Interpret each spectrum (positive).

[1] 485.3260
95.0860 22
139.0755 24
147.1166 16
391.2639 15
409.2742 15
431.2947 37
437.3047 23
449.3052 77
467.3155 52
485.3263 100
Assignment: The ion is C30H45O5+. Estimated probability 1.00. Retention 6.5 min.
Peaks: m/z 485.3263 C30H45O5+ (precursor); m/z 467.3155 C30H43O4+ (H2O lost); m/z 449.3052 C30H41O3+ (2 H2O lost); m/z 437.3047 C29H41O3+ (CH4O2 lost); m/z 431.2947 C30H39O2+ (3 H2O lost); m/z 409.2742 C27H37O3+ (C3H8O2 lost); m/z 391.2639 C27H35O2+ (C3H10O3 lost); m/z 147.1166 C11H15+; m/z 139.0755 C8H11O2+; m/z 95.0860 C7H11+

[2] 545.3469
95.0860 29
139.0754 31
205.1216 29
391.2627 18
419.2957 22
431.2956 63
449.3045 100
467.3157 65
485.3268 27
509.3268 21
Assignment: The ion is C32H49O7+. Estimated probability 1.00. Retention 6.5 min.
Peaks: m/z 509.3268 C32H45O5+ (2 H2O lost); m/z 485.3268 C30H45O5+ (C2H4O2 lost); m/z 467.3157 C30H43O4+ (C2H6O3 lost); m/z 449.3045 C30H41O3+ (C2H8O4 lost); m/z 431.2956 C30H39O2+; m/z 419.2957 C29H39O2+; m/z 205.1216 C13H17O2+; m/z 139.0754 C8H11O2+; m/z 95.0860 C7H11+

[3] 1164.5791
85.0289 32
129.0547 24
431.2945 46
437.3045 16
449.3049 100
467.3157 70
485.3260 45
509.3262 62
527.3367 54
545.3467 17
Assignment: Likely formula C55H86O25 ([M+NH4]+, ion C55H90NO25+). Estimated probability 0.96. Retention 6.5 min.
Peaks: m/z 509.3262 C32H45O5+; m/z 485.3260 C30H45O5+; m/z 467.3157 C30H43O4+; m/z 449.3049 C30H41O3+; m/z 437.3045 C29H41O3+; m/z 431.2945 C30H39O2+; m/z 129.0547 C6H9O3+; m/z 85.0289 C4H5O2+

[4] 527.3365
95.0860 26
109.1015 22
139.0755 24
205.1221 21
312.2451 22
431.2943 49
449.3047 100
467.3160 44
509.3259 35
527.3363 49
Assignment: The ion is C32H47O6+. Estimated probability 1.00. Retention 6.5 min.
Peaks: m/z 527.3363 C32H47O6+ (precursor); m/z 509.3259 C32H45O5+ (H2O lost); m/z 467.3160 C30H43O4+ (C2H4O2 lost); m/z 449.3047 C30H41O3+ (C2H6O3 lost); m/z 431.2943 C30H39O2+ (C2H8O4 lost); m/z 312.2451 C22H32O+•; m/z 205.1221 C13H17O2+; m/z 139.0755 C8H11O2+; m/z 109.1015 C8H13+; m/z 95.0860 C7H11+

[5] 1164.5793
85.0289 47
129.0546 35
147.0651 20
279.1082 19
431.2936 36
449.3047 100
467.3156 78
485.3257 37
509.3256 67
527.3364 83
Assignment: Likely formula C55H86O25 ([M+NH4]+, ion C55H90NO25+). Estimated probability 0.96. Retention 6.5 min.
Peaks: m/z 509.3256 C32H45O5+; m/z 485.3257 C30H45O5+; m/z 467.3156 C30H43O4+; m/z 449.3047 C30H41O3+; m/z 431.2936 C30H39O2+; m/z 279.1082 C11H19O8+; m/z 147.0651 C6H11O4+; m/z 129.0546 C6H9O3+; m/z 85.0289 C4H5O2+

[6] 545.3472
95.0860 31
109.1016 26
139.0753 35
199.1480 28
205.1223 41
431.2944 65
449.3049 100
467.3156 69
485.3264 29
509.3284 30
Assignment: The ion is C32H49O7+. Estimated probability 1.00. Retention 6.5 min.
Peaks: m/z 509.3284 C32H45O5+ (2 H2O lost); m/z 485.3264 C30H45O5+ (C2H4O2 lost); m/z 467.3156 C30H43O4+ (C2H6O3 lost); m/z 449.3049 C30H41O3+ (C2H8O4 lost); m/z 431.2944 C30H39O2+; m/z 205.1223 C13H17O2+; m/z 199.1480 C15H19+; m/z 139.0753 C8H11O2+; m/z 109.1016 C8H13+; m/z 95.0860 C7H11+

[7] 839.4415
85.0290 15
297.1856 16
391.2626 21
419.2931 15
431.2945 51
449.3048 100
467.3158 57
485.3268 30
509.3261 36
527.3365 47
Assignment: Likely formula C43H66O16 ([M+H]+, ion C43H67O16+). Estimated probability 0.92. Retention 6.5 min.
Peaks: m/z 527.3365 C32H47O6+; m/z 509.3261 C32H45O5+; m/z 485.3268 C30H45O5+; m/z 467.3158 C30H43O4+; m/z 449.3048 C30H41O3+; m/z 431.2945 C30H39O2+; m/z 419.2931 C29H39O2+; m/z 391.2626 C27H35O2+; m/z 297.1856 C20H25O2+; m/z 85.0290 C4H5O2+

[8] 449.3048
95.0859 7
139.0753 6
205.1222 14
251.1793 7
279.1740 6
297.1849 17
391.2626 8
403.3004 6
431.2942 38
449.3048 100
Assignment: The ion is C30H41O3+. Estimated probability 1.00. Retention 6.5 min.
Peaks: m/z 449.3048 C30H41O3+ (precursor); m/z 431.2942 C30H39O2+ (H2O lost); m/z 403.3004 C29H39O+ (CH2O2 lost); m/z 391.2626 C27H35O2+ (C3H6O lost); m/z 297.1849 C20H25O2+; m/z 279.1740 C20H23O+; m/z 251.1793 C19H23+; m/z 205.1222 C13H17O2+; m/z 139.0753 C8H11O2+; m/z 95.0859 C7H11+

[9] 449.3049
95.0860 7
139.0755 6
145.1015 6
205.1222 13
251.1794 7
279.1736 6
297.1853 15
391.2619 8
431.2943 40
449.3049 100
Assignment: The ion is C30H41O3+. Estimated probability 1.00. Retention 6.5 min.
Peaks: m/z 449.3049 C30H41O3+ (precursor); m/z 431.2943 C30H39O2+ (H2O lost); m/z 391.2619 C27H35O2+ (C3H6O lost); m/z 297.1853 C20H25O2+; m/z 279.1736 C20H23O+; m/z 251.1794 C19H23+; m/z 205.1222 C13H17O2+; m/z 145.1015 C11H13+; m/z 139.0755 C8H11O2+; m/z 95.0860 C7H11+

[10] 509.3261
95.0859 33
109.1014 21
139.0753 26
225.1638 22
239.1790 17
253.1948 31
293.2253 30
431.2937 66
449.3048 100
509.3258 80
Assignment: Tentative composition C32H45O5+. Estimated probability 0.82. Retention 6.5 min.
Peaks: m/z 509.3258 C32H45O5+ (precursor); m/z 449.3048 C30H41O3+ (C2H4O2 lost); m/z 431.2937 C30H39O2+ (C2H6O3 lost); m/z 293.2253 C22H29+; m/z 253.1948 C19H25+; m/z 239.1790 C18H23+; m/z 225.1638 C17H21+; m/z 139.0753 C8H11O2+; m/z 109.1014 C8H13+; m/z 95.0859 C7H11+

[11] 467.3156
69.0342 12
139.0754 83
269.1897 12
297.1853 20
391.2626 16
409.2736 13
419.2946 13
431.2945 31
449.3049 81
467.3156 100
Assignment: The ion is C30H43O4+. Estimated probability 1.00. Retention 6.5 min.
Peaks: m/z 467.3156 C30H43O4+ (precursor); m/z 449.3049 C30H41O3+ (H2O lost); m/z 431.2945 C30H39O2+ (2 H2O lost); m/z 419.2946 C29H39O2+ (CH4O2 lost); m/z 409.2736 C27H37O3+ (C3H6O lost); m/z 391.2626 C27H35O2+ (C3H8O2 lost); m/z 297.1853 C20H25O2+; m/z 269.1897 C19H25O+; m/z 139.0754 C8H11O2+; m/z 69.0342 C4H5O+

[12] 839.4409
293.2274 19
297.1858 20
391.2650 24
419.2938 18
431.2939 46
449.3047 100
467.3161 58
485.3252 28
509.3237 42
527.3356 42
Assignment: Likely formula C43H66O16 ([M+H]+, ion C43H67O16+). Class: Steroids and steroid derivatives. Estimated probability 0.91. Retention 6.5 min.
Peaks: m/z 527.3356 C32H47O6+; m/z 485.3252 C30H45O5+; m/z 467.3161 C30H43O4+; m/z 449.3047 C30H41O3+; m/z 431.2939 C30H39O2+; m/z 419.2938 C29H39O2+; m/z 391.2650 C27H35O2+; m/z 297.1858 C20H25O2+; m/z 293.2274 C22H29+

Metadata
Source: Drimia
Mass spectrometer: Orbitrap Fusion
Run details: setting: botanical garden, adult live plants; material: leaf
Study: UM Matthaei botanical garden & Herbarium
Tags: Plant peptides
